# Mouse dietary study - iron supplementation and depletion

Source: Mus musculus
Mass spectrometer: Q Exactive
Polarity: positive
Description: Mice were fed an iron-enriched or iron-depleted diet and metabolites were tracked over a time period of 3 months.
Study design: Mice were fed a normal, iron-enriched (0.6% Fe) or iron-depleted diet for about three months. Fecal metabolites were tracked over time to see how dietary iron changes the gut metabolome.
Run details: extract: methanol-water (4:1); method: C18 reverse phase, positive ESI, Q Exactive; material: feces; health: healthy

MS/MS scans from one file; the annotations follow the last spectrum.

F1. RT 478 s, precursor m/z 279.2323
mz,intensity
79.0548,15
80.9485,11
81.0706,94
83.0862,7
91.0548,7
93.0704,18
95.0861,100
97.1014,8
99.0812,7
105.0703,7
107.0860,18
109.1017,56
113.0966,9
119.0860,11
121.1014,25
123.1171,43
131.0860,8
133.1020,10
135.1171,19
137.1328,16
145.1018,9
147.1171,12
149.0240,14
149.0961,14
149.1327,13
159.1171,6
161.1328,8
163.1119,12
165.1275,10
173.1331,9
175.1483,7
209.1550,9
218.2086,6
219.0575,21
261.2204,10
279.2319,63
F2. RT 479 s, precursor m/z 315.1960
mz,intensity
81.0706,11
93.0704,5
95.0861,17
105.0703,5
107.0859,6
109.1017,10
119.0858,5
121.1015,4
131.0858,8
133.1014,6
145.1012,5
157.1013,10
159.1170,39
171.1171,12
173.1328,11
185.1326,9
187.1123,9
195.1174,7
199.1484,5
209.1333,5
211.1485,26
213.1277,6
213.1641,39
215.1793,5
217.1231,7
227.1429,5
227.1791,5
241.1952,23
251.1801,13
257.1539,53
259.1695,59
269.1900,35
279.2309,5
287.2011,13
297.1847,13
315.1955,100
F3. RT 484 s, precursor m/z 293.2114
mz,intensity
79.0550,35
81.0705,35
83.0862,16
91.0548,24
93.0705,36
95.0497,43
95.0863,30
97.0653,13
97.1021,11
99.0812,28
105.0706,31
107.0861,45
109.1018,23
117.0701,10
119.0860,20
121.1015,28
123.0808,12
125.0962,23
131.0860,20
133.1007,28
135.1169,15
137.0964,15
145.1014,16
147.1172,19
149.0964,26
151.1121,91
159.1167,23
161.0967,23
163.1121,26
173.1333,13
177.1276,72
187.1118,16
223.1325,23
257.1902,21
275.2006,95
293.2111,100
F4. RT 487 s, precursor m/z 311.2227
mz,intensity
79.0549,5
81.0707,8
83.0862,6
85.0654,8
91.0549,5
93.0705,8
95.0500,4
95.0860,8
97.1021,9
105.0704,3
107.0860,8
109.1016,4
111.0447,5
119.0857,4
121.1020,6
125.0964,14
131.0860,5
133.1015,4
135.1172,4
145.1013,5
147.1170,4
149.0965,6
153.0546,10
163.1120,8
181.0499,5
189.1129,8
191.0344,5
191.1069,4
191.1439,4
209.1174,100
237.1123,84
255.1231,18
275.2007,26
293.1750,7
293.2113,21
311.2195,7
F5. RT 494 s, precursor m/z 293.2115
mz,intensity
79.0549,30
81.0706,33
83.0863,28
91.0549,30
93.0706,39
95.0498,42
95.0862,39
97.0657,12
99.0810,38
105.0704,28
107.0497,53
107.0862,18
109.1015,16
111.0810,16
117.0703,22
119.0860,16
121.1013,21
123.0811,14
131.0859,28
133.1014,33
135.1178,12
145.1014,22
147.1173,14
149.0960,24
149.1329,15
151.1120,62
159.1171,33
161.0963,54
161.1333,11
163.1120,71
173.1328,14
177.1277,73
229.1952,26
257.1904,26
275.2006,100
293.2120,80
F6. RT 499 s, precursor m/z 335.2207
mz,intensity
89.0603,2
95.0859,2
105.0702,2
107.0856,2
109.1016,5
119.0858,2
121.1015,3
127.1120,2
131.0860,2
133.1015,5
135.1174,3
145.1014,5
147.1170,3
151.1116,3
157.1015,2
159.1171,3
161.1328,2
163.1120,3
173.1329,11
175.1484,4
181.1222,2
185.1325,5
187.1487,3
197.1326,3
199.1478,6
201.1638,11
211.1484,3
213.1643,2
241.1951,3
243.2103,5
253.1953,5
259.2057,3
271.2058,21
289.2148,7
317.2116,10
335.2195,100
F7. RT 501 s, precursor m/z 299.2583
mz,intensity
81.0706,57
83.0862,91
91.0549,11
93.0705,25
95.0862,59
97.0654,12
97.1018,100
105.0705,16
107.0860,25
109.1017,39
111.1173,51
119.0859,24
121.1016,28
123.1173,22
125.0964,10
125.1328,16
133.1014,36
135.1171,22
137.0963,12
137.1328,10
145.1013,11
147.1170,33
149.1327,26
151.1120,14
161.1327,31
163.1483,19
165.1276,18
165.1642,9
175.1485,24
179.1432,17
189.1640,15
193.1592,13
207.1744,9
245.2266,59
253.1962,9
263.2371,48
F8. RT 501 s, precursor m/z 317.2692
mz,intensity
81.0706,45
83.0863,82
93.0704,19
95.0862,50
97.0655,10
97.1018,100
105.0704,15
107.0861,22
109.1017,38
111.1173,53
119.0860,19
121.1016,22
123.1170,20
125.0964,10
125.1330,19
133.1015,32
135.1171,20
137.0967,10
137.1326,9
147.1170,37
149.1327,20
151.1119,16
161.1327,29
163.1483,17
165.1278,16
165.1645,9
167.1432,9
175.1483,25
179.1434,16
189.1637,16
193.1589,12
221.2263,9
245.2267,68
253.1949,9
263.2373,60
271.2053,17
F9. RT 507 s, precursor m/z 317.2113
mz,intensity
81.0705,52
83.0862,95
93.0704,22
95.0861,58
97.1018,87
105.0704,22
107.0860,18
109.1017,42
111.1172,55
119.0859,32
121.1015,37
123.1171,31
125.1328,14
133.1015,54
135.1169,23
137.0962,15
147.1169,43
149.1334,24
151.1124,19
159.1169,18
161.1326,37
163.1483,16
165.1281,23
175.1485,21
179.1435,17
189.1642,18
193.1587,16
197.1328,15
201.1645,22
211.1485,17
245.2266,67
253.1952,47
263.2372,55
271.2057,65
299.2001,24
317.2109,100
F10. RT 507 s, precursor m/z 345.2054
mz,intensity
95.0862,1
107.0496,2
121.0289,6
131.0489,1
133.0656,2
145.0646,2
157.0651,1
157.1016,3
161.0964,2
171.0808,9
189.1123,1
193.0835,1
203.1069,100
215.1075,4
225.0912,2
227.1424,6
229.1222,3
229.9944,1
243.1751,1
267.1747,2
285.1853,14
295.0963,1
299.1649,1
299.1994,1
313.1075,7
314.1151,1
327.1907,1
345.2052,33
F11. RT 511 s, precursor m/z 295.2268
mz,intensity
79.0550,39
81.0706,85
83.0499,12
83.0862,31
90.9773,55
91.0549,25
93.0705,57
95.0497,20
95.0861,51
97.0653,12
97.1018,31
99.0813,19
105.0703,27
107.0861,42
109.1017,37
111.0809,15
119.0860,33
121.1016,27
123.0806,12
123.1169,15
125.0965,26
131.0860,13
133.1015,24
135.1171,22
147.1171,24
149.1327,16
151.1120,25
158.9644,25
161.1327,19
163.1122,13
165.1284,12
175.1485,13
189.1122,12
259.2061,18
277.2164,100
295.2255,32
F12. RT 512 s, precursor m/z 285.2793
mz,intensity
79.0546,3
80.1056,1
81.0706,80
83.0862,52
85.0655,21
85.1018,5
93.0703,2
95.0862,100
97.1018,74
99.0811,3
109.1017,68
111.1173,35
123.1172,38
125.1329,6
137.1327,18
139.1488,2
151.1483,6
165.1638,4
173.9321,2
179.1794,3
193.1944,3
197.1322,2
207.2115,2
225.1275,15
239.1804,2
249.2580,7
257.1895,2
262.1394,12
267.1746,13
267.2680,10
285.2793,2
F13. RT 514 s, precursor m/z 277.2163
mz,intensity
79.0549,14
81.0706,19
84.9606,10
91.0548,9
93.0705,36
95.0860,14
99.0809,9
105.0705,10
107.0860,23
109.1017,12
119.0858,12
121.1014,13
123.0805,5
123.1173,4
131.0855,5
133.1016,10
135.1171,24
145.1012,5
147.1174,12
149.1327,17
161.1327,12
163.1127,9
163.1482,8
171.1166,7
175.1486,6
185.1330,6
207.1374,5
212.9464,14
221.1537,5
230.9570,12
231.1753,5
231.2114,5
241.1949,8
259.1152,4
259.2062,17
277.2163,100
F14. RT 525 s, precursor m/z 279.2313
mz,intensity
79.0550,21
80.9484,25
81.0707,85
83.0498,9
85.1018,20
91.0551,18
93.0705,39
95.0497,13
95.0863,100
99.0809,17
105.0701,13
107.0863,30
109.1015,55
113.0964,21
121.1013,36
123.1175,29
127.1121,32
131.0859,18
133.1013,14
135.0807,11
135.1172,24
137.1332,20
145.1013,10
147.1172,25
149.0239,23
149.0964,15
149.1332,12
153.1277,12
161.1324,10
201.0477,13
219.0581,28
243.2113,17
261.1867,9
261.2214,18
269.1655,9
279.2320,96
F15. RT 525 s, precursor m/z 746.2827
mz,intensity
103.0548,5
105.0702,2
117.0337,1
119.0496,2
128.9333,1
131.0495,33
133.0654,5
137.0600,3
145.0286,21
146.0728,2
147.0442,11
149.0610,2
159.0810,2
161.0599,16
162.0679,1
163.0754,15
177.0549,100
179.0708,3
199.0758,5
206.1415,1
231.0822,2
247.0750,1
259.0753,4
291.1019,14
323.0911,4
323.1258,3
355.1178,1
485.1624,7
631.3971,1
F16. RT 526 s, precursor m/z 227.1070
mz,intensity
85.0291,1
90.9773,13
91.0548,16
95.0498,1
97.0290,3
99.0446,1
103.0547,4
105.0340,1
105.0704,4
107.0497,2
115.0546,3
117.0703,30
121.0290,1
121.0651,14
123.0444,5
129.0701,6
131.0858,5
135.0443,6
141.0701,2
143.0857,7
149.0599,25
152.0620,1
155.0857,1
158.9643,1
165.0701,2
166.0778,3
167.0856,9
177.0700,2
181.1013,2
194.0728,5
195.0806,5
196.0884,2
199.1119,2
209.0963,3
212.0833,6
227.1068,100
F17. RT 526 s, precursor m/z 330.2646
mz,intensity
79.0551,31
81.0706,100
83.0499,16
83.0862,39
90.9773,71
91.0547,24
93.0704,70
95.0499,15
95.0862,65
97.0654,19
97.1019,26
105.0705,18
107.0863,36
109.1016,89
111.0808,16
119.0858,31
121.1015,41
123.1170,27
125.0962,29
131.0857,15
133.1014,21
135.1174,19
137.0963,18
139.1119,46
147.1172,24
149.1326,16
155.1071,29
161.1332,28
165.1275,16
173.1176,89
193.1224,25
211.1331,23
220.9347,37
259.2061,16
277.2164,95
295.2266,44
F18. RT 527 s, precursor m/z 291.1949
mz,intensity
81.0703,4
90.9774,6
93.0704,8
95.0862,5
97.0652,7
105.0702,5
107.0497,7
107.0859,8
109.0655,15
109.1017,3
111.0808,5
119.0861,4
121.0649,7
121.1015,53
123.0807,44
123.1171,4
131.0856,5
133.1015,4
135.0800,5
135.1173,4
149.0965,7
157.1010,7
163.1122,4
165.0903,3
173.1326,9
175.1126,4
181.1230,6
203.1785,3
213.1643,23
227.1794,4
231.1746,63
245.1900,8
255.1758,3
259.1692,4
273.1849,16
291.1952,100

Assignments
F1 (279.2323): Tentative: FA 18:3 (C18H30O2, [M+H]+). The chain is known only by its carbons and double bonds. Class: fatty acid.
Peak assignments: m/z 79.0548 C6H7+; m/z 81.0706 C6H9+; m/z 83.0862 C6H11+; m/z 93.0704 C7H9+; m/z 95.0861 C7H11+; m/z 97.1014 C7H13+; m/z 105.0703 C8H9+; m/z 107.0860 C8H11+; m/z 109.1017 C8H13+; m/z 119.0860 C9H11+; m/z 121.1014 C9H13+; m/z 123.1171 C9H15+; m/z 131.0860 C10H11+; m/z 133.1020 C10H13+; m/z 135.1171 C10H15+; m/z 137.1328 C10H17+; m/z 145.1018 C11H13+; m/z 147.1171 C11H15+; m/z 149.0961 C10H13O+; m/z 149.1327 C11H17+; m/z 161.1328 C12H17+; m/z 163.1119 C11H15O+; m/z 209.1550 C13H21O2+ loss of C5H10; m/z 279.2319 C18H31O2+ (precursor)
F2 (315.1960): Composition C20H27O3+; not identified further.
Peak assignments: m/z 81.0706 C6H9+; m/z 93.0704 C7H9+; m/z 95.0861 C7H11+; m/z 105.0703 C8H9+; m/z 107.0859 C8H11+; m/z 109.1017 C8H13+; m/z 119.0858 C9H11+; m/z 121.1015 C9H13+; m/z 131.0858 C10H11+; m/z 133.1014 C10H13+; m/z 145.1012 C11H13+; m/z 157.1013 C12H13+; m/z 159.1170 C12H15+; m/z 171.1171 C13H15+; m/z 173.1328 C13H17+; m/z 185.1326 C14H17+; m/z 187.1123 C13H15O+; m/z 195.1174 C15H15+; m/z 199.1484 C15H19+; m/z 209.1333 C16H17+; m/z 211.1485 C16H19+; m/z 213.1277 C15H17O+; m/z 213.1641 C16H21+; m/z 215.1793 C16H23+; m/z 217.1231 C14H17O2+ loss of C6H10O; m/z 227.1429 C16H19O+ loss of C4H8O2; m/z 241.1952 C18H25+ loss of C2H2O3; m/z 251.1801 C19H23+ loss of CH2O2 + H2O; m/z 257.1539 C17H21O2+ loss of C3H6O; m/z 259.1695 C17H23O2+ loss of C3H4O; m/z 269.1900 C19H25O+ loss of CH2O2; m/z 287.2011 C19H27O2+ loss of CO; m/z 315.1955 C20H27O3+ (precursor)
F3 (293.2114): Composition C18H29O3+; not identified further. (p = 1.00).
Peak assignments: m/z 79.0550 C6H7+; m/z 81.0705 C6H9+; m/z 83.0862 C6H11+; m/z 91.0548 C7H7+; m/z 93.0705 C7H9+; m/z 95.0497 C6H7O+; m/z 95.0863 C7H11+; m/z 97.0653 C6H9O+; m/z 97.1021 C7H13+; m/z 99.0812 C6H11O+; m/z 105.0706 C8H9+; m/z 107.0861 C8H11+; m/z 109.1018 C8H13+; m/z 117.0701 C9H9+; m/z 119.0860 C9H11+; m/z 121.1015 C9H13+; m/z 123.0808 C8H11O+; m/z 125.0962 C8H13O+; m/z 131.0860 C10H11+; m/z 133.1007 C10H13+; m/z 135.1169 C10H15+; m/z 137.0964 C9H13O+; m/z 145.1014 C11H13+; m/z 147.1172 C11H15+; m/z 149.0964 C10H13O+; m/z 151.1121 C10H15O+; m/z 159.1167 C12H15+; m/z 161.0967 C11H13O+; m/z 163.1121 C11H15O+; m/z 173.1333 C13H17+; m/z 177.1276 C12H17O+; m/z 257.1902 C18H25O+ loss of 2 H2O; m/z 275.2006 C18H27O2+ loss of H2O; m/z 293.2111 C18H29O3+ (precursor)
F4 (311.2227): Composition C18H31O4+; not identified further. (p = 0.99).
Peak assignments: m/z 79.0549 C6H7+; m/z 81.0707 C6H9+; m/z 83.0862 C6H11+; m/z 85.0654 C5H9O+; m/z 91.0549 C7H7+; m/z 93.0705 C7H9+; m/z 95.0500 C6H7O+; m/z 95.0860 C7H11+; m/z 97.1021 C7H13+; m/z 107.0860 C8H11+; m/z 109.1016 C8H13+; m/z 111.0447 C6H7O2+; m/z 121.1020 C9H13+; m/z 125.0964 C8H13O+; m/z 131.0860 C10H11+; m/z 133.1015 C10H13+; m/z 145.1013 C11H13+; m/z 147.1170 C11H15+; m/z 149.0965 C10H13O+; m/z 153.0546 C8H9O3+; m/z 163.1120 C11H15O+; m/z 189.1129 C9H17O4+; m/z 209.1174 C12H17O3+; m/z 275.2007 C18H27O2+ loss of 2 H2O; m/z 293.2113 C18H29O3+ loss of H2O; m/z 311.2195 C18H31O4+ (precursor)
F5 (293.2115): Composition C18H29O3+; not identified further. (p = 1.00).
Peak assignments: m/z 79.0549 C6H7+; m/z 81.0706 C6H9+; m/z 83.0863 C6H11+; m/z 91.0549 C7H7+; m/z 93.0706 C7H9+; m/z 95.0498 C6H7O+; m/z 95.0862 C7H11+; m/z 97.0657 C6H9O+; m/z 99.0810 C6H11O+; m/z 105.0704 C8H9+; m/z 107.0497 C7H7O+; m/z 107.0862 C8H11+; m/z 109.1015 C8H13+; m/z 111.0810 C7H11O+; m/z 117.0703 C9H9+; m/z 119.0860 C9H11+; m/z 121.1013 C9H13+; m/z 123.0811 C8H11O+; m/z 131.0859 C10H11+; m/z 133.1014 C10H13+; m/z 135.1178 C10H15+; m/z 145.1014 C11H13+; m/z 147.1173 C11H15+; m/z 149.0960 C10H13O+; m/z 149.1329 C11H17+; m/z 151.1120 C10H15O+; m/z 159.1171 C12H15+; m/z 161.0963 C11H13O+; m/z 161.1333 C12H17+; m/z 163.1120 C11H15O+; m/z 173.1328 C13H17+; m/z 177.1277 C12H17O+; m/z 229.1952 C17H25+ loss of CH2O2 + H2O; m/z 257.1904 C18H25O+ loss of 2 H2O; m/z 275.2006 C18H27O2+ loss of H2O; m/z 293.2120 C18H29O3+ (precursor)
F6 (335.2207): C20H30O4, [M+H]+: C=CC1(C)CC(O)C2(CCC3C(C)(C(=O)O)CCCC3(C)C2=O)C1 or an isomer (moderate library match). Compound class: Organic oxygen compounds > Organooxygen compounds.
Peak assignments: m/z 105.0702 C8H9+; m/z 107.0856 C8H11+; m/z 109.1016 C8H13+; m/z 119.0858 C9H11+; m/z 121.1015 C9H13+; m/z 131.0860 C10H11+; m/z 133.1015 C10H13+; m/z 135.1174 C10H15+; m/z 145.1014 C11H13+; m/z 147.1170 C11H15+; m/z 151.1116 C10H15O+; m/z 157.1015 C12H13+; m/z 159.1171 C12H15+; m/z 161.1328 C12H17+; m/z 163.1120 C11H15O+; m/z 173.1329 C13H17+; m/z 187.1487 C14H19+; m/z 201.1638 C15H21+; m/z 213.1643 C16H21+; m/z 253.1953 C19H25+ loss of CH6O4; m/z 271.2058 C19H27O+ loss of CH2O2 + H2O; m/z 317.2116 C20H29O3+ loss of H2O; m/z 335.2195 C20H31O4+ (precursor)
F7 (299.2583): Composition C18H35O3+; not identified further. (p = 1.00).
Peak assignments: m/z 81.0706 C6H9+; m/z 83.0862 C6H11+; m/z 91.0549 C7H7+; m/z 93.0705 C7H9+; m/z 95.0862 C7H11+; m/z 97.0654 C6H9O+; m/z 97.1018 C7H13+; m/z 105.0705 C8H9+; m/z 107.0860 C8H11+; m/z 109.1017 C8H13+; m/z 111.1173 C8H15+; m/z 119.0859 C9H11+; m/z 121.1016 C9H13+; m/z 123.1173 C9H15+; m/z 125.0964 C8H13O+; m/z 125.1328 C9H17+; m/z 133.1014 C10H13+; m/z 135.1171 C10H15+; m/z 137.0963 C9H13O+; m/z 137.1328 C10H17+; m/z 145.1013 C11H13+; m/z 147.1170 C11H15+; m/z 149.1327 C11H17+; m/z 151.1120 C10H15O+; m/z 161.1327 C12H17+; m/z 163.1483 C12H19+; m/z 165.1642 C12H21+; m/z 245.2266 C18H29+ loss of 3 H2O; m/z 263.2371 C18H31O+ loss of 2 H2O
F8 (317.2692): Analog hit: 8-hydroxy-8-(3-octyloxiran-2-yl)octanoic acid | CCCCCCCCC1OC1C(O)CCCCCCC(=O)O | [M+H]+ | delta +2.0157 | +H2. Ion C18H37O4+, neutral C18H36O4. Treat the relationship as a lead only.
Peak assignments: m/z 81.0706 C6H9+; m/z 83.0863 C6H11+; m/z 93.0704 C7H9+; m/z 95.0862 C7H11+; m/z 97.0655 C6H9O+; m/z 97.1018 C7H13+; m/z 105.0704 C8H9+; m/z 107.0861 C8H11+; m/z 109.1017 C8H13+; m/z 111.1173 C8H15+; m/z 119.0860 C9H11+; m/z 121.1016 C9H13+; m/z 123.1170 C9H15+; m/z 125.0964 C8H13O+; m/z 125.1330 C9H17+; m/z 133.1015 C10H13+; m/z 135.1171 C10H15+; m/z 137.1326 C10H17+; m/z 147.1170 C11H15+; m/z 149.1327 C11H17+; m/z 151.1119 C10H15O+; m/z 161.1327 C12H17+; m/z 163.1483 C12H19+; m/z 165.1278 C11H17O+; m/z 167.1432 C11H19O+; m/z 245.2267 C18H29+ loss of H8O4; m/z 263.2373 C18H31O+ loss of 3 H2O
F9 (317.2113): Composition C20H29O3+; not identified further. (p = 0.99).
Peak assignments: m/z 81.0705 C6H9+; m/z 83.0862 C6H11+; m/z 93.0704 C7H9+; m/z 95.0861 C7H11+; m/z 97.1018 C7H13+; m/z 105.0704 C8H9+; m/z 107.0860 C8H11+; m/z 109.1017 C8H13+; m/z 111.1172 C8H15+; m/z 119.0859 C9H11+; m/z 121.1015 C9H13+; m/z 123.1171 C9H15+; m/z 125.1328 C9H17+; m/z 133.1015 C10H13+; m/z 135.1169 C10H15+; m/z 137.0962 C9H13O+; m/z 147.1169 C11H15+; m/z 149.1334 C11H17+; m/z 151.1124 C10H15O+; m/z 159.1169 C12H15+; m/z 161.1326 C12H17+; m/z 163.1483 C12H19+; m/z 165.1281 C11H17O+; m/z 175.1485 C13H19+; m/z 179.1435 C12H19O+; m/z 189.1642 C14H21+; m/z 193.1587 C13H21O+; m/z 197.1328 C15H17+; m/z 201.1645 C15H21+; m/z 211.1485 C16H19+; m/z 245.2266 C18H29+ loss of C2O3; m/z 253.1952 C19H25+ loss of CH2O2 + H2O; m/z 271.2057 C19H27O+ loss of CH2O2; m/z 317.2109 C20H29O3+ (precursor)
F10 (345.2054): C21H29O4+; most likely C21H28O4 as [M+H]+. No structure assigned. Likely class: Prenol lipids.
Peak assignments: m/z 121.0289 C7H5O2+; m/z 171.0808 C12H11O+; m/z 203.1069 C13H15O2+; m/z 285.1853 C19H25O2+ loss of C2H4O2; m/z 345.2052 C21H29O4+ (precursor)
Possible structures for C21H28O4 [M+H]+ (probability): Methyl 15-hydroxy-7-oxodehydroabietate, COC(=O)C1(C)CCCC2(C)c3ccc(C(C)(C)O)cc3C(=O)CC12, p=0.38; COC(=O)C1(C)CCCC2(C)c3cc(OC)c(C(C)=O)cc3CCC12, p=0.27; COC(=O)C1(C)CCCC2(C)c3cc(O)c(C(C)C)cc3C(=O)CC12, p=0.05; none of these, p=0.30
F11 (295.2268): Composition C18H31O3+; not identified further. (p = 1.00).
Peak assignments: m/z 79.0550 C6H7+; m/z 81.0706 C6H9+; m/z 83.0499 C5H7O+; m/z 83.0862 C6H11+; m/z 91.0549 C7H7+; m/z 93.0705 C7H9+; m/z 95.0497 C6H7O+; m/z 95.0861 C7H11+; m/z 97.0653 C6H9O+; m/z 97.1018 C7H13+; m/z 99.0813 C6H11O+; m/z 105.0703 C8H9+; m/z 107.0861 C8H11+; m/z 109.1017 C8H13+; m/z 111.0809 C7H11O+; m/z 119.0860 C9H11+; m/z 121.1016 C9H13+; m/z 123.0806 C8H11O+; m/z 123.1169 C9H15+; m/z 125.0965 C8H13O+; m/z 131.0860 C10H11+; m/z 133.1015 C10H13+; m/z 135.1171 C10H15+; m/z 147.1171 C11H15+; m/z 149.1327 C11H17+; m/z 151.1120 C10H15O+; m/z 161.1327 C12H17+; m/z 163.1122 C11H15O+; m/z 165.1284 C11H17O+; m/z 175.1485 C13H19+; m/z 259.2061 C18H27O+ loss of 2 H2O; m/z 277.2164 C18H29O2+ loss of H2O; m/z 295.2255 C18H31O3+ (precursor)
F12 (285.2793): Composition C18H37O2+; not identified further. Likely class: Fatty Acyls.
Peak assignments: m/z 81.0706 C6H9+; m/z 83.0862 C6H11+; m/z 85.0655 C5H9O+; m/z 85.1018 C6H13+; m/z 95.0862 C7H11+; m/z 97.1018 C7H13+; m/z 109.1017 C8H13+; m/z 111.1173 C8H15+; m/z 123.1172 C9H15+; m/z 125.1329 C9H17+; m/z 137.1327 C10H17+; m/z 151.1483 C11H19+; m/z 249.2580 C18H33+ loss of 2 H2O; m/z 285.2793 C18H37O2+ (precursor)
F13 (277.2163): Composition C18H29O2+; not identified further. May be an in-source fragment of F11.
Peak assignments: m/z 79.0549 C6H7+; m/z 81.0706 C6H9+; m/z 91.0548 C7H7+; m/z 93.0705 C7H9+; m/z 95.0860 C7H11+; m/z 99.0809 C6H11O+; m/z 105.0705 C8H9+; m/z 107.0860 C8H11+; m/z 109.1017 C8H13+; m/z 119.0858 C9H11+; m/z 121.1014 C9H13+; m/z 123.0805 C8H11O+; m/z 123.1173 C9H15+; m/z 131.0855 C10H11+; m/z 133.1016 C10H13+; m/z 135.1171 C10H15+; m/z 145.1012 C11H13+; m/z 147.1174 C11H15+; m/z 149.1327 C11H17+; m/z 161.1327 C12H17+; m/z 163.1127 C11H15O+; m/z 163.1482 C12H19+; m/z 175.1486 C13H19+; m/z 221.1537 C14H21O2+ loss of C4H8; m/z 231.1753 C16H23O+ loss of C2H6O; m/z 231.2114 C17H27+ loss of CH2O2; m/z 241.1949 C18H25+ loss of 2 H2O; m/z 259.2062 C18H27O+ loss of H2O; m/z 277.2163 C18H29O2+ (precursor)
F14 (279.2313): Composition C18H31O2+; not identified further. (p = 1.00).
Peak assignments: m/z 79.0550 C6H7+; m/z 81.0707 C6H9+; m/z 83.0498 C5H7O+; m/z 85.1018 C6H13+; m/z 91.0551 C7H7+; m/z 93.0705 C7H9+; m/z 95.0497 C6H7O+; m/z 95.0863 C7H11+; m/z 99.0809 C6H11O+; m/z 105.0701 C8H9+; m/z 107.0863 C8H11+; m/z 109.1015 C8H13+; m/z 113.0964 C7H13O+; m/z 121.1013 C9H13+; m/z 123.1175 C9H15+; m/z 127.1121 C8H15O+; m/z 131.0859 C10H11+; m/z 133.1013 C10H13+; m/z 135.0807 C9H11O+; m/z 135.1172 C10H15+; m/z 137.1332 C10H17+; m/z 145.1013 C11H13+; m/z 147.1172 C11H15+; m/z 149.0964 C10H13O+; m/z 149.1332 C11H17+; m/z 153.1277 C10H17O+; m/z 161.1324 C12H17+; m/z 243.2113 C18H27+ loss of 2 H2O; m/z 261.2214 C18H29O+ loss of H2O; m/z 279.2320 C18H31O2+ (precursor)
F15 (746.2827): C40H44NO13+; most likely C40H40O13 as [M+NH4]+. No structure assigned. (p = 0.99).
Peak assignments: m/z 103.0548 C8H7+; m/z 131.0495 C9H7O+; m/z 133.0654 C9H9O+; m/z 145.0286 C9H5O2+; m/z 147.0442 C9H7O2+; m/z 161.0599 C10H9O2+; m/z 163.0754 C10H11O2+; m/z 177.0549 C10H9O3+; m/z 199.0758 C13H11O2+; m/z 291.1019 C19H15O3+; m/z 485.1624 C29H25O7+
Possible structures for C40H40O13 [M+NH4]+ (probability): COc1cc(C=CC(=O)OCC=Cc2ccc(OC(COC(=O)C=Cc3ccc(O)c(OC)c3)C(O)c3ccc(O)c(OC)c3)c(OC)c2)ccc1O (in silico), p=0.22; none of these, p=0.78
F16 (227.1070): Composition C15H15O2+; not identified further. Likely class: Stilbenes. (p = 1.00).
Peak assignments: m/z 91.0548 C7H7+; m/z 97.0290 C5H5O2+; m/z 99.0446 C5H7O2+; m/z 103.0547 C8H7+; m/z 105.0704 C8H9+; m/z 107.0497 C7H7O+; m/z 115.0546 C9H7+; m/z 117.0703 C9H9+; m/z 121.0651 C8H9O+; m/z 123.0444 C7H7O2+; m/z 129.0701 C10H9+ loss of C5H6O2; m/z 131.0858 C10H11+ loss of C5H4O2; m/z 135.0443 C8H7O2+ loss of C7H8; m/z 141.0701 C11H9+ loss of C4H6O2; m/z 143.0857 C11H11+ loss of C4H4O2; m/z 149.0599 C9H9O2+ loss of C6H6; m/z 165.0701 C13H9+ loss of C2H6O2; m/z 167.0856 C13H11+ loss of C2H4O2; m/z 177.0700 C14H9+ loss of CH6O2; m/z 181.1013 C14H13+ loss of CH2O2; m/z 194.0728 C14H10O+•; m/z 195.0806 C14H11O+ loss of CH4O; m/z 199.1119 C14H15O+ loss of CO; m/z 209.0963 C15H13O+ loss of H2O; m/z 212.0833 C14H12O2+•; m/z 227.1068 C15H15O2+ (precursor)
F17 (330.2646): C18H36NO4+; most likely C18H32O4 as [M+NH4]+. No structure assigned. (p = 0.96).
Peak assignments: m/z 79.0551 C6H7+; m/z 81.0706 C6H9+; m/z 83.0499 C5H7O+; m/z 83.0862 C6H11+; m/z 91.0547 C7H7+; m/z 93.0704 C7H9+; m/z 95.0499 C6H7O+; m/z 95.0862 C7H11+; m/z 97.0654 C6H9O+; m/z 97.1019 C7H13+; m/z 105.0705 C8H9+; m/z 107.0863 C8H11+; m/z 109.1016 C8H13+; m/z 111.0808 C7H11O+; m/z 119.0858 C9H11+; m/z 121.1015 C9H13+; m/z 123.1170 C9H15+; m/z 125.0962 C8H13O+; m/z 131.0857 C10H11+; m/z 133.1014 C10H13+; m/z 135.1174 C10H15+; m/z 137.0963 C9H13O+; m/z 139.1119 C9H15O+; m/z 147.1172 C11H15+; m/z 149.1326 C11H17+; m/z 155.1071 C9H15O2+; m/z 161.1332 C12H17+; m/z 165.1275 C11H17O+; m/z 173.1176 C9H17O3+; m/z 259.2061 C18H27O+ loss of H9NO3; m/z 277.2164 C18H29O2+ loss of 2 H2O + NH3
F18 (291.1949): Composition C18H27O3+; not identified further. (p = 1.00).
Peak assignments: m/z 81.0703 C6H9+; m/z 93.0704 C7H9+; m/z 95.0862 C7H11+; m/z 97.0652 C6H9O+; m/z 105.0702 C8H9+; m/z 107.0497 C7H7O+; m/z 107.0859 C8H11+; m/z 109.0655 C7H9O+; m/z 109.1017 C8H13+; m/z 111.0808 C7H11O+; m/z 119.0861 C9H11+; m/z 121.0649 C8H9O+; m/z 121.1015 C9H13+; m/z 123.0807 C8H11O+; m/z 123.1171 C9H15+; m/z 131.0856 C10H11+; m/z 133.1015 C10H13+; m/z 135.0800 C9H11O+; m/z 135.1173 C10H15+; m/z 149.0965 C10H13O+; m/z 157.1010 C12H13+; m/z 163.1122 C11H15O+; m/z 173.1326 C13H17+; m/z 175.1126 C12H15O+; m/z 181.1230 C11H17O2+; m/z 213.1643 C16H21+ loss of C2H6O3; m/z 227.1794 C17H23+ loss of CH2O2 + H2O; m/z 231.1746 C16H23O+ loss of C2H4O2; m/z 245.1900 C17H25O+ loss of CH2O2; m/z 255.1758 C18H23O+ loss of 2 H2O; m/z 259.1692 C17H23O2+ loss of CH4O; m/z 273.1849 C18H25O2+ loss of H2O; m/z 291.1952 C18H27O3+ (precursor)
